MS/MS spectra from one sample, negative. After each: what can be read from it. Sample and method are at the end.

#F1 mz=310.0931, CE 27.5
310.093 | 100 = precursor / 160.040 | 74 = C9H6NO2- (C5H10O5 lost) / 147.032 | 62 = C8H5NO2-• / 59.014 | 51 = C2H3O2- / 146.025 | 50 / 71.014 | 32 = C3H3O2- / 89.024 | 29 = C3H5O3- / 202.051 | 27 = C11H8NO3- (C3H8O4 lost) / 148.041 | 17 = C8H6NO2- (C6H10O5 lost) / 101.024 | 17 = C4H5O3- / 180.066 | 16 = C9H10NO3- (C5H6O4 lost) / 174.056 | 14 = C10H8NO2- (C4H8O5 lost) / 113.025 | 12 = C5H5O3- (C9H11NO4 lost) / 119.035 | 11 = C4H7O4- (C10H9NO3 lost) / 144.045 | 10 = C9H6NO- (C5H10O6 lost) / 132.045 | 10 = C8H6NO- (C6H10O6 lost) / 179.022 | 9 = C8H5NO4-• / 131.036 | 8 / 214.051 | 7 = C12H8NO3- (C2H8O4 lost) / 85.030 | 7 = C4H5O2- / 120.045 | 7 = C7H6NO- (C7H10O6 lost) / 161.044 | 6 / 172.040 | 6 = C10H6NO2- (C4H10O5 lost) / 92.050 | 5 = C6H6N- / 118.030 | 5 = C7H4NO- (C7H12O6 lost) / 186.056 | 4 = C11H8NO2- (C3H8O5 lost) / 179.057 | 4 = C6H11O6- (C8H5NO lost) / 232.061 | 4 = C12H10NO4- (C2H6O3 lost) / 72.993 | 4 = C2HO3- / 119.050 | 4 = C8H7O- (C6H9NO6 lost) / 87.009 | 4 = C3H3O3- / 93.034 | 3 = C6H5O- / 73.030 | 3 = C3H5O2- / 133.029 | 3 = C8H5O2- (C6H11NO5 lost) / 95.014 | 2 / 134.061 | 2
Assignment: Ion C14H16NO7-, likely [M-H]- of C14H17NO7; structure open. Estimated probability 1.00.

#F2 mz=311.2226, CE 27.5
311.222 | 100 = precursor / 195.139 | 11 = C12H19O2- (C6H12O2 lost) / 293.212 | 8 / 167.144 | 4 = C11H19O- (C7H12O3 lost) / 183.139 | 3 = C11H19O2- (C7H12O2 lost) / 213.149 | 1 = C12H21O3- (C6H10O lost) / 113.097 | 1 = C7H13O- (C11H18O3 lost) / 211.134 | 1 = C12H19O3- (C6H12O lost) / 115.076 | 1 = C6H11O2- (C12H20O2 lost) / 242.152 | 1 / 59.014 | 1 = C2H3O2- / 128.084 | 1 / 294.214 | 1 / 127.076 | 1 = C7H11O2- (C11H20O2 lost) / 196.142 | 1 / 265.217 | 1 / 267.232 | 1 / 283.227 | 1
Assignment: Ion formula C18H31O4-; adduct and structure open. Likely class: Fatty Acyls. Estimated probability 1.00.

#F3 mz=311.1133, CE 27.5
59.014 | 100 = C2H3O2- / 71.014 | 5 = C3H3O2- / 134.038 | 5 / 231.103 | 4 = C14H15O3- (CH4O4 lost) / 249.113 | 4
Assignment: Ion C15H19O7-, likely [M-H]- of C15H20O7; structure open. Estimated probability 0.96.
Chance of each structure for C15H20O7 [M-H]-: CC(=O)OCC1OC(OCc2ccccc2)C(O)C(O)C1O 20% | other 80%

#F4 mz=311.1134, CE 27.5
59.014 | 100 = C2H3O2- / 134.037 | 6 / 71.014 | 6 = C3H3O2- / 101.024 | 4 / 136.017 | 4 / 269.103 | 3
Assignment: Ion C15H19O7-, likely [M-H]- of C15H20O7; structure open. Estimated probability 0.99.
Chance of each structure for C15H20O7 [M-H]-: CC(=O)OCC1OC(OCc2ccccc2)C(O)C(O)C1O 20% | other 80%

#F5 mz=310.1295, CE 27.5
180.067 | 100 = C9H10NO3- (C6H10O3 lost) / 310.129 | 28 = precursor / 93.035 | 22 = C6H5O- / 119.050 | 16 = C8H7O- (C7H13NO5 lost) / 163.040 | 12 = C9H7O3- (C6H13NO3 lost) / 72.009 | 11 = C2H2NO2- / 129.056 | 9 = C6H9O3- (C9H11NO3 lost) / 74.025 | 8 = C2H4NO2- / 181.070 | 5 / 106.042 | 3
Assignment: Ion formula C15H20NO6-; adduct and structure open. Likely class: Carboxylic acids and derivatives. Estimated probability 0.99.

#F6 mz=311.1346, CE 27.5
59.014 | 100 = C2H3O2- / 251.113 | 30 = C10H19O7- (C2H4O2 lost) / 161.045 | 11 = C6H9O5- (C6H14O4 lost) / 71.014 | 11 = C3H3O2- / 101.024 | 11 = C4H5O3- / 113.024 | 5 = C5H5O3- (C7H18O6 lost) / 73.029 | 4 = C3H5O2- / 85.029 | 4
Assignment: Ion formula C12H23O9-; adduct and structure open. Estimated probability 1.00.

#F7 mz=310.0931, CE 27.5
310.093 | 100 = precursor / 160.040 | 76 = C9H6NO2- (C5H10O5 lost) / 180.066 | 73 = C9H10NO3- (C5H6O4 lost) / 146.025 | 61 / 59.014 | 59 = C2H3O2- / 147.033 | 55 = C8H5NO2-• / 71.014 | 36 = C3H3O2- / 89.024 | 33 = C3H5O3- / 202.051 | 25 = C11H8NO3- (C3H8O4 lost) / 93.035 | 19 = C6H5O- / 101.024 | 17 = C4H5O3- / 148.041 | 15 = C8H6NO2- (C6H10O5 lost) / 174.056 | 14 = C10H8NO2- (C4H8O5 lost) / 119.050 | 14 = C8H7O- (C6H9NO6 lost) / 113.024 | 13 = C5H5O3- (C9H11NO4 lost) / 119.035 | 12 = C4H7O4- (C10H9NO3 lost) / 179.022 | 10 = C8H5NO4-• / 132.045 | 10 = C8H6NO- (C6H10O6 lost) / 163.040 | 9 = C9H7O3- (C5H9NO4 lost) / 120.045 | 9 = C7H6NO- (C7H10O6 lost) / 172.040 | 9 / 214.051 | 8 = C12H8NO3- (C2H8O4 lost) / 74.025 | 7 = C2H4NO2- / 85.029 | 7 = C4H5O2- / 72.993 | 7 = C2HO3- / 144.045 | 6 = C9H6NO- (C5H10O6 lost) / 231.102 | 6 / 129.056 | 6 = C6H9O3- (C8H7NO4 lost) / 131.037 | 6 / 115.003 | 6 = C4H3O4- (C10H13NO3 lost) / 193.050 | 6 = C10H9O4- (C4H7NO3 lost) / 72.009 | 6 = C2H2NO2- / 92.051 | 6 = C6H6N- / 133.029 | 6 = C8H5O2- (C6H11NO5 lost) / 232.061 | 6 / 132.058 | 5
Assignment: Ion C14H16NO7-, likely [M-H]- of C14H17NO7; structure open. Estimated probability 0.97.

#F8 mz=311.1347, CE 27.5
59.014 | 100 = C2H3O2- / 251.113 | 26 = C10H19O7- (C2H4O2 lost) / 161.046 | 11 = C6H9O5- (C6H14O4 lost) / 71.014 | 10 = C3H3O2- / 101.024 | 10 = C4H5O3- / 113.024 | 5 = C5H5O3- (C7H18O6 lost) / 85.029 | 4 / 73.029 | 4 / 189.056 | 3
Assignment: Ion formula C12H23O9-; adduct and structure open. Estimated probability 1.00.

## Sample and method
Organism listed for the study: Solanum nigrum
Instrument: Q Exactive
Data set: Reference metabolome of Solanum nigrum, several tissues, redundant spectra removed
